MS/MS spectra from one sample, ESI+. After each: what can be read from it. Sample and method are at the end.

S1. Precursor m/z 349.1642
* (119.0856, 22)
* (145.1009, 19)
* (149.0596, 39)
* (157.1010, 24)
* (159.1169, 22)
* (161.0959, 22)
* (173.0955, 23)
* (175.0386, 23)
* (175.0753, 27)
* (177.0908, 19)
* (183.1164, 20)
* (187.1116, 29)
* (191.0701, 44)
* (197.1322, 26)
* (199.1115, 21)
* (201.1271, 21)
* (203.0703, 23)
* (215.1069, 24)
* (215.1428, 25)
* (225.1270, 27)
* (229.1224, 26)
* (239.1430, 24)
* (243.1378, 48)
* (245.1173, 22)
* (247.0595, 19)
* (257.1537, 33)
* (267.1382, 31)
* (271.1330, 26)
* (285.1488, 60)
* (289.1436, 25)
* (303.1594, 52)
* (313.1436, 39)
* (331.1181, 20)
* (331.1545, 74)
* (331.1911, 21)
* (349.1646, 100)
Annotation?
The ion is C19H25O6+. (p = 1.00). RT = 332 s.
Peaks: 119.0856 C9H11+ | 145.1009 C11H13+ | 149.0596 C9H9O2+ | 157.1010 C12H13+ (loss of C7H12O6) | 159.1169 C12H15+ (loss of C7H10O6) | 161.0959 C11H13O+ (loss of C8H12O5) | 173.0955 C12H13O+ (loss of C7H12O5) | 175.0386 C10H7O3+ (loss of C9H18O3) | 175.0753 C11H11O2+ (loss of C8H14O4) | 177.0908 C11H13O2+ (loss of C8H12O4) | 183.1164 C14H15+ (loss of C5H10O6) | 187.1116 C13H15O+ (loss of C6H10O5) | 191.0701 C11H11O3+ (loss of C8H14O3) | 197.1322 C15H17+ (loss of C4H8O6) | 199.1115 C14H15O+ (loss of C5H10O5) | 201.1271 C14H17O+ (loss of C5H8O5) | 203.0703 C12H11O3+ (loss of C7H14O3) | 215.1069 C14H15O2+ (loss of C5H10O4) | 215.1428 C15H19O+ (loss of C4H6O5) | 225.1270 C16H17O+ (loss of C3H8O5) | 229.1224 C15H17O2+ (loss of C4H8O4) | 239.1430 C17H19O+ (loss of C2H6O5) | 243.1378 C16H19O2+ (loss of C3H6O4) | 245.1173 C15H17O3+ (loss of C4H8O3) | 257.1537 C17H21O2+ (loss of C2H4O4) | 267.1382 C18H19O2+ (loss of CH6O4) | 271.1330 C17H19O3+ (loss of C2H6O3) | 285.1488 C18H21O3+ (loss of CH2O2 + H2O) | 289.1436 C17H21O4+ (loss of C2H4O2) | 303.1594 C18H23O4+ (loss of CH2O2) | 313.1436 C19H21O4+ (loss of 2 H2O) | 331.1545 C19H23O5+ (loss of H2O) | 349.1646 C19H25O6+ (precursor)

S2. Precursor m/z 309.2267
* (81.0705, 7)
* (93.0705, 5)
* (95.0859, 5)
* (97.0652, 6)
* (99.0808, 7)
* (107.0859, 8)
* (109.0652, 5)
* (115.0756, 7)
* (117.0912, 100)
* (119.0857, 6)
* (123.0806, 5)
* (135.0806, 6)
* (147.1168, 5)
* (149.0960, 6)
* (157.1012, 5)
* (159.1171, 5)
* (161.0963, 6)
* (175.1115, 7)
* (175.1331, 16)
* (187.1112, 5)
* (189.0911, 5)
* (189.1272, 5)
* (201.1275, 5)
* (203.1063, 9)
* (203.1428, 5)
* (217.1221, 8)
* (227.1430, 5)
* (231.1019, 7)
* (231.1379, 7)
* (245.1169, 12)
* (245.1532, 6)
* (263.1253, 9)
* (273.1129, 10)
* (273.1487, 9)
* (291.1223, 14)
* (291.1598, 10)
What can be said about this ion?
Ion C15H33O6+, likely [M+H]+ of C15H32O6; structure open. (p = 0.98). RT = 330 s.
Peaks: 81.0705 C6H9+ | 93.0705 C7H9+ | 95.0859 C7H11+ | 97.0652 C6H9O+ | 99.0808 C6H11O+ | 107.0859 C8H11+ | 109.0652 C7H9O+ | 115.0756 C6H11O2+ (loss of C9H22O4) | 117.0912 C6H13O2+ (loss of C9H20O4) | 119.0857 C9H11+ (loss of C6H22O6) | 123.0806 C8H11O+ (loss of C7H22O5) | 147.1168 C11H15+ (loss of C4H18O6) | 149.0960 C10H13O+ (loss of C5H20O5) | 157.1012 C12H13+ (loss of C3H20O6) | 159.1171 C12H15+ (loss of C3H18O6) | 161.0963 C11H13O+ (loss of C4H20O5) | 175.1331 C9H19O3+ (loss of C6H14O3)

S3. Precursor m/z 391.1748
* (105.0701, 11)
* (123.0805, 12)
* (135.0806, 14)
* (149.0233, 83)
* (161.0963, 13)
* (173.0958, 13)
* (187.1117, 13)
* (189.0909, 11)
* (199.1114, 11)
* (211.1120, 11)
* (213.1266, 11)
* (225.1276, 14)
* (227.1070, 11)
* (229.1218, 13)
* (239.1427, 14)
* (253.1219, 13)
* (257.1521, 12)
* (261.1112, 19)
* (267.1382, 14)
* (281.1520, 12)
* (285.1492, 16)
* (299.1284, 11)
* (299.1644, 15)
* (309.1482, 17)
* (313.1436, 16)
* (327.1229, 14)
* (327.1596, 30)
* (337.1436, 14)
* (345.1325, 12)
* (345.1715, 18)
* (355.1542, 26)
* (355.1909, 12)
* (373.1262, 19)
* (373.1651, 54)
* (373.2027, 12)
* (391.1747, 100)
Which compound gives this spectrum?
Ion C21H27O7+, likely [M+H]+ of C21H26O7; structure open. (p = 0.88). RT = 326 s.
Peaks: 105.0701 C8H9+ | 123.0805 C8H11O+ | 149.0233 C8H5O3+ | 161.0963 C11H13O+ | 173.0958 C12H13O+ | 187.1117 C13H15O+ | 189.0909 C12H13O2+ | 199.1114 C14H15O+ (loss of C7H12O6) | 211.1120 C15H15O+ (loss of C6H12O6) | 225.1276 C16H17O+ (loss of C5H10O6) | 227.1070 C15H15O2+ (loss of C6H12O5) | 239.1427 C17H19O+ (loss of C4H8O6) | 253.1219 C17H17O2+ (loss of C4H10O5) | 267.1382 C18H19O2+ (loss of C3H8O5) | 285.1492 C18H21O3+ (loss of C3H6O4) | 299.1284 C18H19O4+ (loss of C3H8O3) | 299.1644 C19H23O3+ (loss of C2H4O4) | 309.1482 C20H21O3+ (loss of CH6O4) | 313.1436 C19H21O4+ (loss of C2H6O3) | 327.1229 C19H19O5+ (loss of C2H8O2) | 327.1596 C20H23O4+ (loss of CH2O2 + H2O) | 337.1436 C21H21O4+ (loss of 3 H2O) | 345.1715 C20H25O5+ (loss of CH2O2) | 355.1542 C21H23O5+ (loss of 2 H2O) | 373.1651 C21H25O6+ (loss of H2O) | 391.1747 C21H27O7+ (precursor)

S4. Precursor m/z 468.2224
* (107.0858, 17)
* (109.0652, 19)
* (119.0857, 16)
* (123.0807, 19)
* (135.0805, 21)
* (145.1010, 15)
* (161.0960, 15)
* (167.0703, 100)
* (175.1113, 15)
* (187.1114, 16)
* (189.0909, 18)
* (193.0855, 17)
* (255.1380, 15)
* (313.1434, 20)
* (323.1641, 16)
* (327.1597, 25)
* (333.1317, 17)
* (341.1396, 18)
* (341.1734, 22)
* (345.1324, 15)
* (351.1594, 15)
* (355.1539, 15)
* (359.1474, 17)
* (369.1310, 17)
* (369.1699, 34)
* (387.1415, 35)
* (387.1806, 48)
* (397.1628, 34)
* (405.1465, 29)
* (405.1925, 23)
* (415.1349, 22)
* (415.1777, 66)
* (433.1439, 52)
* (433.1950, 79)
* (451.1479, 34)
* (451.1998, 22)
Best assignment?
Ion C23H34NO9+, likely [M+NH4]+ of C23H30O9; structure open. (p = 0.91). RT = 324 s.
Peaks: 107.0858 C8H11+ | 109.0652 C7H9O+ | 119.0857 C9H11+ | 123.0807 C8H11O+ | 145.1010 C11H13+ | 161.0960 C11H13O+ | 167.0703 C9H11O3+ | 175.1113 C12H15O+ | 187.1114 C13H15O+ | 189.0909 C12H13O2+ | 193.0855 C11H13O3+ | 255.1380 C17H19O2+ | 323.1641 C21H23O3+ (loss of C2H11NO6) | 327.1597 C20H23O4+ (loss of C3H11NO5) | 341.1396 C20H21O5+ (loss of C3H13NO4) | 351.1594 C22H23O4+ (loss of CH11NO5) | 355.1539 C21H23O5+ (loss of C2H11NO4) | 369.1699 C22H25O5+ (loss of CH9NO4) | 387.1806 C22H27O6+ (loss of CH7NO3) | 405.1925 C22H29O7+ (loss of CH5NO2)

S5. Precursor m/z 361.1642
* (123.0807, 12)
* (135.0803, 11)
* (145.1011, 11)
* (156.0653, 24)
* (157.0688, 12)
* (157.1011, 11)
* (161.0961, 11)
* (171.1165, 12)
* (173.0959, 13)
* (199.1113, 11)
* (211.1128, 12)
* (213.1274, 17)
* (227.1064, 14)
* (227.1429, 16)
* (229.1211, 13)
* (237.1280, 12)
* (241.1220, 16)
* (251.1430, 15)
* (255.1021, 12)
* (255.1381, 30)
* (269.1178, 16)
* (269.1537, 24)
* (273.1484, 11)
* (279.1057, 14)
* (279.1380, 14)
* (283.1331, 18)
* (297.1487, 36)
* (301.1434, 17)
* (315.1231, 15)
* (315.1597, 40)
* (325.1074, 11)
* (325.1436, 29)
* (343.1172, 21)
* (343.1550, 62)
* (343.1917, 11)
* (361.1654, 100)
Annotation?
The ion is C20H25O6+. (p = 1.00). RT = 327 s.
Peaks: 123.0807 C8H11O+ | 145.1011 C11H13+ | 157.1011 C12H13+ | 161.0961 C11H13O+ | 171.1165 C13H15+ (loss of C7H10O6) | 173.0959 C12H13O+ (loss of C8H12O5) | 199.1113 C14H15O+ (loss of C6H10O5) | 211.1128 C15H15O+ (loss of C5H10O5) | 213.1274 C15H17O+ (loss of C5H8O5) | 227.1064 C15H15O2+ (loss of C5H10O4) | 227.1429 C16H19O+ (loss of C4H6O5) | 237.1280 C17H17O+ (loss of C3H8O5) | 241.1220 C16H17O2+ (loss of C4H8O4) | 251.1430 C18H19O+ (loss of C2H6O5) | 255.1021 C16H15O3+ (loss of C4H10O3) | 255.1381 C17H19O2+ (loss of C3H6O4) | 269.1178 C17H17O3+ (loss of C3H8O3) | 269.1537 C18H21O2+ (loss of C2H4O4) | 273.1484 C17H21O3+ (loss of C3H4O3) | 279.1380 C19H19O2+ (loss of CH6O4) | 283.1331 C18H19O3+ (loss of C2H6O3) | 297.1487 C19H21O3+ (loss of CH2O2 + H2O) | 301.1434 C18H21O4+ (loss of C2H4O2) | 315.1231 C18H19O5+ (loss of C2H6O) | 315.1597 C19H23O4+ (loss of CH2O2) | 325.1436 C20H21O4+ (loss of 2 H2O) | 343.1550 C20H23O5+ (loss of H2O) | 361.1654 C20H25O6+ (precursor)

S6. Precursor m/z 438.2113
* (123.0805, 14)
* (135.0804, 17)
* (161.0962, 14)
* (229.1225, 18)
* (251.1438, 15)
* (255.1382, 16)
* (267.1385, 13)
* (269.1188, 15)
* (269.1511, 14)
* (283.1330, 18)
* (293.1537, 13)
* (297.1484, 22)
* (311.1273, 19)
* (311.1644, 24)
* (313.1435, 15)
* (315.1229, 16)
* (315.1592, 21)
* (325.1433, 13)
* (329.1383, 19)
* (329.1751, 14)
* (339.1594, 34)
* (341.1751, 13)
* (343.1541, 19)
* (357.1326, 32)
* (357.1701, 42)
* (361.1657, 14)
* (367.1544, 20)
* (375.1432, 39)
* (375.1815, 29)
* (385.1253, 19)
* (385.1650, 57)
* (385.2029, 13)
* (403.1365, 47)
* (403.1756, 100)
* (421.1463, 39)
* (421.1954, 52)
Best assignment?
Ion C22H32NO8+, likely [M+NH4]+ of C22H28O8; structure open. (p = 0.94). RT = 331 s.
Peaks: 123.0805 C8H11O+ | 161.0962 C11H13O+ | 229.1225 C15H17O2+ | 255.1382 C17H19O2+ (loss of C5H13NO6) | 293.1537 C20H21O2+ (loss of C2H11NO6) | 297.1484 C19H21O3+ (loss of C3H11NO5) | 311.1644 C20H23O3+ (loss of C2H9NO5) | 313.1435 C19H21O4+ (loss of C3H11NO4) | 315.1592 C19H23O4+ (loss of C3H9NO4) | 325.1433 C20H21O4+ (loss of C2H11NO4) | 329.1383 C19H21O5+ (loss of C3H11NO3) | 329.1751 C20H25O4+ (loss of C2H7NO4) | 339.1594 C21H23O4+ (loss of CH9NO4) | 341.1751 C21H25O4+ (loss of CH7NO4) | 343.1541 C20H23O5+ (loss of C2H9NO3) | 357.1701 C21H25O5+ (loss of CH7NO3) | 361.1657 C20H25O6+ (loss of C2H7NO2) | 367.1544 C22H23O5+ (loss of H9NO3) | 375.1815 C21H27O6+ (loss of CH5NO2) | 385.1650 C22H25O6+ (loss of 2 H2O + NH3) | 403.1756 C22H27O7+ (loss of H2O + NH3)

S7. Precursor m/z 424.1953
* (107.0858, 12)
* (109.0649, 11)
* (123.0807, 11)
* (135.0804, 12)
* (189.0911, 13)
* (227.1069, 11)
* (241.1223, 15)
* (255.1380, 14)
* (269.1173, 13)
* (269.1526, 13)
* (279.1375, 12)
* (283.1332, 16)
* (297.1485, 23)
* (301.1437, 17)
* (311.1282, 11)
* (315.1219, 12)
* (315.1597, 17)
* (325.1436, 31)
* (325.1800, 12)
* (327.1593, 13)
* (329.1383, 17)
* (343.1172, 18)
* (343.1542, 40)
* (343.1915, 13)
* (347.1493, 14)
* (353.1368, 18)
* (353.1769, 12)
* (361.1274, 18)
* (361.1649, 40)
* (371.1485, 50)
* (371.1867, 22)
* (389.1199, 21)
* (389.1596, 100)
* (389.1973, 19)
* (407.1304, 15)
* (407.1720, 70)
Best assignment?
Ion C21H30NO8+, likely [M+NH4]+ of C21H26O8; structure open. (p = 0.92). RT = 326 s.
Peaks: 107.0858 C8H11+ | 109.0649 C7H9O+ | 123.0807 C8H11O+ | 189.0911 C12H13O2+ | 227.1069 C15H15O2+ (loss of C6H15NO6) | 241.1223 C16H17O2+ (loss of C5H13NO6) | 255.1380 C17H19O2+ (loss of C4H11NO6) | 283.1332 C18H19O3+ (loss of C3H11NO5) | 297.1485 C19H21O3+ (loss of C2H9NO5) | 301.1437 C18H21O4+ (loss of C3H9NO4) | 311.1282 C19H19O4+ (loss of C2H11NO4) | 315.1597 C19H23O4+ (loss of C2H7NO4) | 325.1436 C20H21O4+ (loss of CH9NO4) | 327.1593 C20H23O4+ (loss of CH7NO4) | 329.1383 C19H21O5+ (loss of C2H9NO3) | 343.1172 C19H19O6+ (loss of C2H11NO2) | 343.1542 C20H23O5+ (loss of CH7NO3) | 347.1493 C19H23O6+ (loss of C2H7NO2) | 361.1649 C20H25O6+ (loss of CH5NO2) | 389.1596 C21H25O7+ (loss of H2O + NH3) | 407.1720 C21H27O8+ (loss of NH3)

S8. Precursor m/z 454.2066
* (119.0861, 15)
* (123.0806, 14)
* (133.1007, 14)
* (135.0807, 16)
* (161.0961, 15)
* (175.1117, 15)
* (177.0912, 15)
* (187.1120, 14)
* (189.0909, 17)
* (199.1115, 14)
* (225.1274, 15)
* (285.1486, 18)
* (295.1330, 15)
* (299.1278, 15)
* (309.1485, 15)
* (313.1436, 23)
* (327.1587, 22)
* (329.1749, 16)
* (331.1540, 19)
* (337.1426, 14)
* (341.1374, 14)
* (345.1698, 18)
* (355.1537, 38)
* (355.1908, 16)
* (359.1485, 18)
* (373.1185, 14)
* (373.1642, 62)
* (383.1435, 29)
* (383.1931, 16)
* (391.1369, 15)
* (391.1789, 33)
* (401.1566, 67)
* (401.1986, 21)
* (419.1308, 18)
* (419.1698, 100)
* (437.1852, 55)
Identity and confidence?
Ion C22H32NO9+, likely [M+NH4]+ of C22H28O9; structure open. (p = 0.90). RT = 331 s.
Peaks: 119.0861 C9H11+ | 123.0806 C8H11O+ | 133.1007 C10H13+ | 161.0961 C11H13O+ | 175.1117 C12H15O+ | 177.0912 C11H13O2+ | 187.1120 C13H15O+ | 189.0909 C12H13O2+ | 199.1115 C14H15O+ | 225.1274 C16H17O+ | 285.1486 C18H21O3+ (loss of C4H11NO6) | 295.1330 C19H19O3+ (loss of C3H13NO6) | 309.1485 C20H21O3+ (loss of C2H11NO6) | 313.1436 C19H21O4+ (loss of C3H11NO5) | 329.1749 C20H25O4+ (loss of C2H7NO5) | 331.1540 C19H23O5+ (loss of C3H9NO4) | 345.1698 C20H25O5+ (loss of C2H7NO4) | 355.1537 C21H23O5+ (loss of CH9NO4) | 373.1642 C21H25O6+ (loss of CH7NO3) | 419.1698 C22H27O8+ (loss of H2O + NH3)

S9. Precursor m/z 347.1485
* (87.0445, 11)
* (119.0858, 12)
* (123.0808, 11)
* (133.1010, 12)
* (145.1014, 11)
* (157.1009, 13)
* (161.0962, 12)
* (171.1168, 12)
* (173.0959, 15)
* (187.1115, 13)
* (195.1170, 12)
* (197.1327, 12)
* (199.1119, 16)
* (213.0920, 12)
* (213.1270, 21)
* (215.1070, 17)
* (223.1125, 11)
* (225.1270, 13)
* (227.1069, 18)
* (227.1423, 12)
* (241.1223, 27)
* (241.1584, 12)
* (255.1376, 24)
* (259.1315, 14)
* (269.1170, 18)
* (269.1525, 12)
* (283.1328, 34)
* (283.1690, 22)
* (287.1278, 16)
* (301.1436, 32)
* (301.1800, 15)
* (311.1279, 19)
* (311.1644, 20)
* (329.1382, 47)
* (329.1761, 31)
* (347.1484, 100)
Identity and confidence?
The ion is C19H23O6+. (p = 1.00). RT = 326 s.
Peaks: 87.0445 C4H7O2+ | 119.0858 C9H11+ | 123.0808 C8H11O+ | 133.1010 C10H13+ | 145.1014 C11H13+ | 157.1009 C12H13+ (loss of C7H10O6) | 161.0962 C11H13O+ (loss of C8H10O5) | 171.1168 C13H15+ (loss of C6H8O6) | 173.0959 C12H13O+ (loss of C7H10O5) | 187.1115 C13H15O+ (loss of C6H8O5) | 195.1170 C15H15+ (loss of C4H8O6) | 197.1327 C15H17+ (loss of C4H6O6) | 199.1119 C14H15O+ (loss of C5H8O5) | 213.0920 C14H13O2+ (loss of C5H10O4) | 213.1270 C15H17O+ (loss of C4H6O5) | 215.1070 C14H15O2+ (loss of C5H8O4) | 223.1125 C16H15O+ (loss of C3H8O5) | 225.1270 C16H17O+ (loss of C3H6O5) | 227.1069 C15H15O2+ (loss of C4H8O4) | 241.1223 C16H17O2+ (loss of C3H6O4) | 241.1584 C17H21O+ (loss of C2H2O5) | 255.1376 C17H19O2+ (loss of C2H4O4) | 269.1170 C17H17O3+ (loss of C2H6O3) | 283.1328 C18H19O3+ (loss of CH2O2 + H2O) | 287.1278 C17H19O4+ (loss of C2H4O2) | 301.1436 C18H21O4+ (loss of CH2O2) | 311.1279 C19H19O4+ (loss of 2 H2O) | 329.1382 C19H21O5+ (loss of H2O) | 347.1484 C19H23O6+ (precursor)

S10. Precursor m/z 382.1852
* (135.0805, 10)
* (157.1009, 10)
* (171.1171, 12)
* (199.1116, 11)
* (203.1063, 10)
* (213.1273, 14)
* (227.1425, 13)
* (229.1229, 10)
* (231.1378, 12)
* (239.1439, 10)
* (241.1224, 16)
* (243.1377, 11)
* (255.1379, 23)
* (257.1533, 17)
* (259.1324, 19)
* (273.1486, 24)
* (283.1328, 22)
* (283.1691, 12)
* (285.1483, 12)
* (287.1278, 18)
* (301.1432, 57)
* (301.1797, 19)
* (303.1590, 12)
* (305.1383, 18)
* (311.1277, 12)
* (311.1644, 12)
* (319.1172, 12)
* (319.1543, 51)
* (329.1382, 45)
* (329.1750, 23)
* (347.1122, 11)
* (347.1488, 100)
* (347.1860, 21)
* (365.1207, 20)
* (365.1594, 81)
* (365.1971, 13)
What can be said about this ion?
Ion C19H28NO7+, likely [M+NH4]+ of C19H24O7; structure open. (p = 0.98). RT = 323 s.
Peaks: 157.1009 C12H13+ | 171.1171 C13H15+ | 199.1116 C14H15O+ (loss of C5H13NO6) | 203.1063 C13H15O2+ (loss of C6H13NO5) | 213.1273 C15H17O+ (loss of C4H11NO6) | 227.1425 C16H19O+ (loss of C3H9NO6) | 229.1229 C15H17O2+ (loss of C4H11NO5) | 231.1378 C15H19O2+ (loss of C4H9NO5) | 239.1439 C17H19O+ (loss of C2H9NO6) | 241.1224 C16H17O2+ (loss of C3H11NO5) | 243.1377 C16H19O2+ (loss of C3H9NO5) | 255.1379 C17H19O2+ (loss of C2H9NO5) | 257.1533 C17H21O2+ (loss of C2H7NO5) | 273.1486 C17H21O3+ (loss of C2H7NO4) | 283.1328 C18H19O3+ (loss of CH9NO4) | 285.1483 C18H21O3+ (loss of CH7NO4) | 287.1278 C17H19O4+ (loss of C2H9NO3) | 301.1432 C18H21O4+ (loss of CH7NO3) | 303.1590 C18H23O4+ (loss of CH5NO3) | 305.1383 C17H21O5+ (loss of C2H7NO2) | 311.1277 C19H19O4+ (loss of H9NO3) | 319.1543 C18H23O5+ (loss of CH5NO2) | 329.1382 C19H21O5+ (loss of 2 H2O + NH3) | 347.1488 C19H23O6+ (loss of H2O + NH3) | 365.1594 C19H25O7+ (loss of NH3)

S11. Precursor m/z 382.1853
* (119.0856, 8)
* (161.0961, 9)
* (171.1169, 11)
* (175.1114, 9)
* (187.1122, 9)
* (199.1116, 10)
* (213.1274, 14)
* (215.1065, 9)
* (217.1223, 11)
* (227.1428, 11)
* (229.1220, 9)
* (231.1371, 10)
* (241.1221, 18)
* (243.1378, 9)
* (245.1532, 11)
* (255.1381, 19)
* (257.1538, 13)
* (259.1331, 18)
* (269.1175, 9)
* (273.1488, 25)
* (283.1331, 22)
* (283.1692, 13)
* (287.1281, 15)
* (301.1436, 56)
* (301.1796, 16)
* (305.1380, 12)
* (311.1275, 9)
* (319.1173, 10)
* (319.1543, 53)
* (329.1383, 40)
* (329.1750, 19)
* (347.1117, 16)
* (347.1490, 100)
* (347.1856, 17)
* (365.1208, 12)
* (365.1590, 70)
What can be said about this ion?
Ion C19H28NO7+, likely [M+NH4]+ of C19H24O7; structure open. (p = 0.96). RT = 329 s.
Peaks: 119.0856 C9H11+ | 161.0961 C11H13O+ | 171.1169 C13H15+ | 175.1114 C12H15O+ | 187.1122 C13H15O+ (loss of C6H13NO6) | 199.1116 C14H15O+ (loss of C5H13NO6) | 213.1274 C15H17O+ (loss of C4H11NO6) | 215.1065 C14H15O2+ (loss of C5H13NO5) | 217.1223 C14H17O2+ (loss of C5H11NO5) | 227.1428 C16H19O+ (loss of C3H9NO6) | 229.1220 C15H17O2+ (loss of C4H11NO5) | 241.1221 C16H17O2+ (loss of C3H11NO5) | 243.1378 C16H19O2+ (loss of C3H9NO5) | 245.1532 C16H21O2+ (loss of C3H7NO5) | 255.1381 C17H19O2+ (loss of C2H9NO5) | 257.1538 C17H21O2+ (loss of C2H7NO5) | 259.1331 C16H19O3+ (loss of C3H9NO4) | 269.1175 C17H17O3+ (loss of C2H11NO4) | 273.1488 C17H21O3+ (loss of C2H7NO4) | 283.1331 C18H19O3+ (loss of CH9NO4) | 287.1281 C17H19O4+ (loss of C2H9NO3) | 301.1436 C18H21O4+ (loss of CH7NO3) | 305.1380 C17H21O5+ (loss of C2H7NO2) | 311.1275 C19H19O4+ (loss of H9NO3) | 319.1173 C17H19O6+ (loss of C2H9NO) | 319.1543 C18H23O5+ (loss of CH5NO2) | 329.1383 C19H21O5+ (loss of 2 H2O + NH3) | 347.1490 C19H23O6+ (loss of H2O + NH3)

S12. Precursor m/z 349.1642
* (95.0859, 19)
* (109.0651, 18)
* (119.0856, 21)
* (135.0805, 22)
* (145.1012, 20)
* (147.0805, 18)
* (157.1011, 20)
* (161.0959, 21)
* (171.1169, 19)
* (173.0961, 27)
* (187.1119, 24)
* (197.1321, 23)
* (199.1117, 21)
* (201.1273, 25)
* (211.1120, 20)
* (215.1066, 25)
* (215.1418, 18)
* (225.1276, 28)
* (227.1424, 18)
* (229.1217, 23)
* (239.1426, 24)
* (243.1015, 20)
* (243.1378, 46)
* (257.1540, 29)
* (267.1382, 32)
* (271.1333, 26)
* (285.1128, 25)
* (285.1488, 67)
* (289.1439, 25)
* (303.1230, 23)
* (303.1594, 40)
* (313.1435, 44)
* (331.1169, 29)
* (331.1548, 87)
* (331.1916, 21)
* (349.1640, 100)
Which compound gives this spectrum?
The ion is C19H25O6+. (p = 1.00). RT = 325 s.
Peaks: 95.0859 C7H11+ | 109.0651 C7H9O+ | 119.0856 C9H11+ | 145.1012 C11H13+ | 147.0805 C10H11O+ | 157.1011 C12H13+ (loss of C7H12O6) | 161.0959 C11H13O+ (loss of C8H12O5) | 171.1169 C13H15+ (loss of C6H10O6) | 173.0961 C12H13O+ (loss of C7H12O5) | 187.1119 C13H15O+ (loss of C6H10O5) | 197.1321 C15H17+ (loss of C4H8O6) | 199.1117 C14H15O+ (loss of C5H10O5) | 201.1273 C14H17O+ (loss of C5H8O5) | 211.1120 C15H15O+ (loss of C4H10O5) | 215.1066 C14H15O2+ (loss of C5H10O4) | 225.1276 C16H17O+ (loss of C3H8O5) | 239.1426 C17H19O+ (loss of C2H6O5) | 243.1015 C15H15O3+ (loss of C4H10O3) | 243.1378 C16H19O2+ (loss of C3H6O4) | 257.1540 C17H21O2+ (loss of C2H4O4) | 267.1382 C18H19O2+ (loss of CH6O4) | 271.1333 C17H19O3+ (loss of C2H6O3) | 285.1128 C17H17O4+ (loss of C2H8O2) | 285.1488 C18H21O3+ (loss of CH2O2 + H2O) | 289.1439 C17H21O4+ (loss of C2H4O2) | 303.1230 C17H19O5+ (loss of C2H6O) | 303.1594 C18H23O4+ (loss of CH2O2) | 313.1435 C19H21O4+ (loss of 2 H2O) | 331.1548 C19H23O5+ (loss of H2O) | 349.1640 C19H25O6+ (precursor)

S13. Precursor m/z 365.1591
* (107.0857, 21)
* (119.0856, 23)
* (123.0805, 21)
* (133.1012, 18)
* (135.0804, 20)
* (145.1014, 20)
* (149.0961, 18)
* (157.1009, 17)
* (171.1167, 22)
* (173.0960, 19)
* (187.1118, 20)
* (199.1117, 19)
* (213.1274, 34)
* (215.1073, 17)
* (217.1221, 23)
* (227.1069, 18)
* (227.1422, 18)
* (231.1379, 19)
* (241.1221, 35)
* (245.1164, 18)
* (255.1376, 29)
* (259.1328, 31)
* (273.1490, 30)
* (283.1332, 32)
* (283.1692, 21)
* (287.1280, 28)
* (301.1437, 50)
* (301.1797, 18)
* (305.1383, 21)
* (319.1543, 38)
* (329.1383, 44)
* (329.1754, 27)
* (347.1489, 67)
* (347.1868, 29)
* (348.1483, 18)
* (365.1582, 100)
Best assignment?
The ion is C19H25O7+. (p = 1.00). RT = 325 s.
Peaks: 107.0857 C8H11+ | 119.0856 C9H11+ | 123.0805 C8H11O+ | 133.1012 C10H13+ | 145.1014 C11H13+ | 149.0961 C10H13O+ | 157.1009 C12H13+ | 171.1167 C13H15+ (loss of C6H10O7) | 173.0960 C12H13O+ (loss of C7H12O6) | 187.1118 C13H15O+ (loss of C6H10O6) | 199.1117 C14H15O+ (loss of C5H10O6) | 213.1274 C15H17O+ (loss of C4H8O6) | 215.1073 C14H15O2+ (loss of C5H10O5) | 217.1221 C14H17O2+ (loss of C5H8O5) | 227.1069 C15H15O2+ (loss of C4H10O5) | 231.1379 C15H19O2+ (loss of C4H6O5) | 241.1221 C16H17O2+ (loss of C3H8O5) | 255.1376 C17H19O2+ (loss of C2H6O5) | 259.1328 C16H19O3+ (loss of C3H6O4) | 273.1490 C17H21O3+ (loss of C2H4O4) | 283.1332 C18H19O3+ (loss of CH6O4) | 287.1280 C17H19O4+ (loss of C2H6O3) | 301.1437 C18H21O4+ (loss of CH2O2 + H2O) | 305.1383 C17H21O5+ (loss of C2H4O2) | 319.1543 C18H23O5+ (loss of CH2O2) | 329.1383 C19H21O5+ (loss of 2 H2O) | 347.1489 C19H23O6+ (loss of H2O) | 365.1582 C19H25O7+ (precursor)

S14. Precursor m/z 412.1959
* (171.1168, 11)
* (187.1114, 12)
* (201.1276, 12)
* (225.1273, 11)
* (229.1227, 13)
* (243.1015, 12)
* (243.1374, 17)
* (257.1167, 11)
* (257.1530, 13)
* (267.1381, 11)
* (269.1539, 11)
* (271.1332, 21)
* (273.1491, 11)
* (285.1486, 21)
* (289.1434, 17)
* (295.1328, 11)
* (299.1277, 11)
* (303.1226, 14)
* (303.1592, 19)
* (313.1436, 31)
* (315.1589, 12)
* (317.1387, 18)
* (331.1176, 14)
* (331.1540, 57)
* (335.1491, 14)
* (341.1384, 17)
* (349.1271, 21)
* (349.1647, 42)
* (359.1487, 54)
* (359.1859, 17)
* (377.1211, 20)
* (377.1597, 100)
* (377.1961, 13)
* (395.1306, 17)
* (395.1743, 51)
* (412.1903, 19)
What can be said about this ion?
Ion C20H30NO8+, likely [M+NH4]+ of C20H26O8; structure open. (p = 0.97). RT = 328 s.
Peaks: 171.1168 C13H15+ | 187.1114 C13H15O+ | 201.1276 C14H17O+ | 225.1273 C16H17O+ (loss of C4H13NO7) | 229.1227 C15H17O2+ (loss of C5H13NO6) | 267.1381 C18H19O2+ (loss of C2H11NO6) | 269.1539 C18H21O2+ (loss of C2H9NO6) | 271.1332 C17H19O3+ (loss of C3H11NO5) | 273.1491 C17H21O3+ (loss of C3H9NO5) | 285.1486 C18H21O3+ (loss of C2H9NO5) | 289.1434 C17H21O4+ (loss of C3H9NO4) | 295.1328 C19H19O3+ (loss of CH11NO5) | 299.1277 C18H19O4+ (loss of C2H11NO4) | 303.1226 C17H19O5+ (loss of C3H11NO3) | 303.1592 C18H23O4+ (loss of C2H7NO4) | 313.1436 C19H21O4+ (loss of CH9NO4) | 315.1589 C19H23O4+ (loss of CH7NO4) | 317.1387 C18H21O5+ (loss of C2H9NO3) | 331.1176 C18H19O6+ (loss of C2H11NO2) | 331.1540 C19H23O5+ (loss of CH7NO3) | 335.1491 C18H23O6+ (loss of C2H7NO2) | 341.1384 C20H21O5+ (loss of H9NO3) | 349.1647 C19H25O6+ (loss of CH5NO2) | 359.1487 C20H23O6+ (loss of 2 H2O + NH3) | 377.1597 C20H25O7+ (loss of H2O + NH3)

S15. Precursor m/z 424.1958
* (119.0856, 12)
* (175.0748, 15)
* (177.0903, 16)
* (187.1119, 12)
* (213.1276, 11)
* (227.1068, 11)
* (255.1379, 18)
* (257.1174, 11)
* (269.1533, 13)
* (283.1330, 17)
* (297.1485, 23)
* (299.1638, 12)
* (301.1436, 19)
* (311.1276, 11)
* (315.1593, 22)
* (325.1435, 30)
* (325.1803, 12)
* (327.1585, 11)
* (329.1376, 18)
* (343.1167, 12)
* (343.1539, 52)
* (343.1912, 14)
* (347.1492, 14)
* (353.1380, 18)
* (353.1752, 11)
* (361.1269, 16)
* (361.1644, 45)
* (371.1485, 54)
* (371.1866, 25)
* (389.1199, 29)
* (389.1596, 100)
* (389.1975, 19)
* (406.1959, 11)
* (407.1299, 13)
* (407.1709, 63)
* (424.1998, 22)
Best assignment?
Ion C21H30NO8+, likely [M+NH4]+ of C21H26O8; structure open. (p = 0.94). RT = 332 s.
Peaks: 119.0856 C9H11+ | 175.0748 C11H11O2+ | 187.1119 C13H15O+ | 213.1276 C15H17O+ | 227.1068 C15H15O2+ (loss of C6H15NO6) | 255.1379 C17H19O2+ (loss of C4H11NO6) | 257.1174 C16H17O3+ (loss of C5H13NO5) | 269.1533 C18H21O2+ (loss of C3H9NO6) | 283.1330 C18H19O3+ (loss of C3H11NO5) | 297.1485 C19H21O3+ (loss of C2H9NO5) | 301.1436 C18H21O4+ (loss of C3H9NO4) | 311.1276 C19H19O4+ (loss of C2H11NO4) | 315.1593 C19H23O4+ (loss of C2H7NO4) | 325.1435 C20H21O4+ (loss of CH9NO4) | 343.1539 C20H23O5+ (loss of CH7NO3) | 347.1492 C19H23O6+ (loss of C2H7NO2) | 353.1380 C21H21O5+ (loss of H9NO3) | 361.1644 C20H25O6+ (loss of CH5NO2) | 389.1596 C21H25O7+ (loss of H2O + NH3) | 407.1709 C21H27O8+ (loss of NH3) | 424.1998 C21H30NO8+ (precursor)

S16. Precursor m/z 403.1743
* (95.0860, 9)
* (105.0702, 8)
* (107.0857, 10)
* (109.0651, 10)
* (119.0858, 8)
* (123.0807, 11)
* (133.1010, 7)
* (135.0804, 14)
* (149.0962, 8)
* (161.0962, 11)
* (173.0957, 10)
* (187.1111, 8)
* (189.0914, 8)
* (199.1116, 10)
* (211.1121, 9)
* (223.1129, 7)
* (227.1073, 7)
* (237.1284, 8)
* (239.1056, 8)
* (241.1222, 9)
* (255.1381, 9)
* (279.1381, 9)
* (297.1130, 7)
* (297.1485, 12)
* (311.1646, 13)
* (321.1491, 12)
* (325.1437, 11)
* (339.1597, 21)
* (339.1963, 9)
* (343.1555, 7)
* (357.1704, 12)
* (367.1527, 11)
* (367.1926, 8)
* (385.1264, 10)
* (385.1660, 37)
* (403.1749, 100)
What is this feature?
The ion is C22H27O7+. (p = 1.00). RT = 328 s.
Peaks: 95.0860 C7H11+ | 105.0702 C8H9+ | 107.0857 C8H11+ | 109.0651 C7H9O+ | 119.0858 C9H11+ | 123.0807 C8H11O+ | 133.1010 C10H13+ | 149.0962 C10H13O+ | 161.0962 C11H13O+ | 173.0957 C12H13O+ | 189.0914 C12H13O2+ | 199.1116 C14H15O+ | 211.1121 C15H15O+ (loss of C7H12O6) | 223.1129 C16H15O+ (loss of C6H12O6) | 227.1073 C15H15O2+ (loss of C7H12O5) | 237.1284 C17H17O+ (loss of C5H10O6) | 241.1222 C16H17O2+ (loss of C6H10O5) | 255.1381 C17H19O2+ (loss of C5H8O5) | 279.1381 C19H19O2+ (loss of C3H8O5) | 297.1130 C18H17O4+ (loss of C4H10O3) | 297.1485 C19H21O3+ (loss of C3H6O4) | 311.1646 C20H23O3+ (loss of C2H4O4) | 321.1491 C21H21O3+ (loss of CH6O4) | 325.1437 C20H21O4+ (loss of C2H6O3) | 339.1597 C21H23O4+ (loss of CH2O2 + H2O) | 343.1555 C20H23O5+ (loss of C2H4O2) | 357.1704 C21H25O5+ (loss of CH2O2) | 385.1660 C22H25O6+ (loss of H2O) | 403.1749 C22H27O7+ (precursor)

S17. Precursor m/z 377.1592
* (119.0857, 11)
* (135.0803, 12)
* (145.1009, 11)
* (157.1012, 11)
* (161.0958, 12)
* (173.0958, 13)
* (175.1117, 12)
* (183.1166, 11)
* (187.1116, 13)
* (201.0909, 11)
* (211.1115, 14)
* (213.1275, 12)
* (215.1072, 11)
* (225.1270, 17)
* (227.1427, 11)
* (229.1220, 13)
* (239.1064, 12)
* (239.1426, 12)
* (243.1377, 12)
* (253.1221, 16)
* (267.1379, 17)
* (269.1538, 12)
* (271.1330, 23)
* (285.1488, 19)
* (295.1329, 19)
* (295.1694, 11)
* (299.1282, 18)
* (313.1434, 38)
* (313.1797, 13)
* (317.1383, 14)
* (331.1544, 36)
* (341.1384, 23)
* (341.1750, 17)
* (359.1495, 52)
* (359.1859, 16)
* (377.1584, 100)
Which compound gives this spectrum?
The ion is C20H25O7+. (p = 1.00). RT = 330 s.
Peaks: 119.0857 C9H11+ | 145.1009 C11H13+ | 157.1012 C12H13+ | 161.0958 C11H13O+ | 173.0958 C12H13O+ | 175.1117 C12H15O+ | 183.1166 C14H15+ (loss of C6H10O7) | 187.1116 C13H15O+ (loss of C7H10O6) | 201.0909 C13H13O2+ (loss of C7H12O5) | 211.1115 C15H15O+ (loss of C5H10O6) | 213.1275 C15H17O+ (loss of C5H8O6) | 215.1072 C14H15O2+ (loss of C6H10O5) | 225.1270 C16H17O+ (loss of C4H8O6) | 227.1427 C16H19O+ (loss of C4H6O6) | 229.1220 C15H17O2+ (loss of C5H8O5) | 239.1064 C16H15O2+ (loss of C4H10O5) | 239.1426 C17H19O+ (loss of C3H6O6) | 243.1377 C16H19O2+ (loss of C4H6O5) | 253.1221 C17H17O2+ (loss of C3H8O5) | 267.1379 C18H19O2+ (loss of C2H6O5) | 269.1538 C18H21O2+ (loss of C2H4O5) | 271.1330 C17H19O3+ (loss of C3H6O4) | 285.1488 C18H21O3+ (loss of C2H4O4) | 295.1329 C19H19O3+ (loss of CH6O4) | 299.1282 C18H19O4+ (loss of C2H6O3) | 313.1434 C19H21O4+ (loss of CH2O2 + H2O) | 317.1383 C18H21O5+ (loss of C2H4O2) | 331.1544 C19H23O5+ (loss of CH2O2) | 341.1384 C20H21O5+ (loss of 2 H2O) | 359.1495 C20H23O6+ (loss of H2O) | 377.1584 C20H25O7+ (precursor)

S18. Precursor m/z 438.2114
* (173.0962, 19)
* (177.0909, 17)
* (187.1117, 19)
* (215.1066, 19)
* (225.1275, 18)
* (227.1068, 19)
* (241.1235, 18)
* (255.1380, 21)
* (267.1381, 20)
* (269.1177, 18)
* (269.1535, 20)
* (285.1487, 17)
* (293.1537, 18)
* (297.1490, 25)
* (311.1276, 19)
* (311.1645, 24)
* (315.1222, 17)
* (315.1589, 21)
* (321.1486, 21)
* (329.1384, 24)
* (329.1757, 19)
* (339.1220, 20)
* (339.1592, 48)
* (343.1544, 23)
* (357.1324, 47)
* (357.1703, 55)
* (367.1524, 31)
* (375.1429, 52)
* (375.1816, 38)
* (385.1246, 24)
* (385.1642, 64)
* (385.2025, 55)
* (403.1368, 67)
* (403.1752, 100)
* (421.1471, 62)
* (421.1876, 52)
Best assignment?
Ion C22H32NO8+, likely [M+NH4]+ of C22H28O8; structure open. (p = 0.94). RT = 323 s.
Peaks: 173.0962 C12H13O+ | 177.0909 C11H13O2+ | 187.1117 C13H15O+ | 215.1066 C14H15O2+ | 225.1275 C16H17O+ | 227.1068 C15H15O2+ | 241.1235 C16H17O2+ (loss of C6H15NO6) | 255.1380 C17H19O2+ (loss of C5H13NO6) | 269.1535 C18H21O2+ (loss of C4H11NO6) | 285.1487 C18H21O3+ (loss of C4H11NO5) | 293.1537 C20H21O2+ (loss of C2H11NO6) | 297.1490 C19H21O3+ (loss of C3H11NO5) | 311.1276 C19H19O4+ (loss of C3H13NO4) | 311.1645 C20H23O3+ (loss of C2H9NO5) | 315.1589 C19H23O4+ (loss of C3H9NO4) | 321.1486 C21H21O3+ (loss of CH11NO5) | 329.1384 C19H21O5+ (loss of C3H11NO3) | 329.1757 C20H25O4+ (loss of C2H7NO4) | 339.1592 C21H23O4+ (loss of CH9NO4) | 343.1544 C20H23O5+ (loss of C2H9NO3) | 357.1703 C21H25O5+ (loss of CH7NO3) | 375.1816 C21H27O6+ (loss of CH5NO2) | 385.1642 C22H25O6+ (loss of 2 H2O + NH3) | 403.1752 C22H27O7+ (loss of H2O + NH3) | 421.1876 C22H29O8+ (loss of NH3)

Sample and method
Source given for the study: environmental samples
MS platform: Q Exactive
Preparation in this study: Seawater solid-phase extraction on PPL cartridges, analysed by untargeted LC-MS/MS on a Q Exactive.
Material: coastal sea water DOM
Extract: PPL solid-phase extraction
Dataset: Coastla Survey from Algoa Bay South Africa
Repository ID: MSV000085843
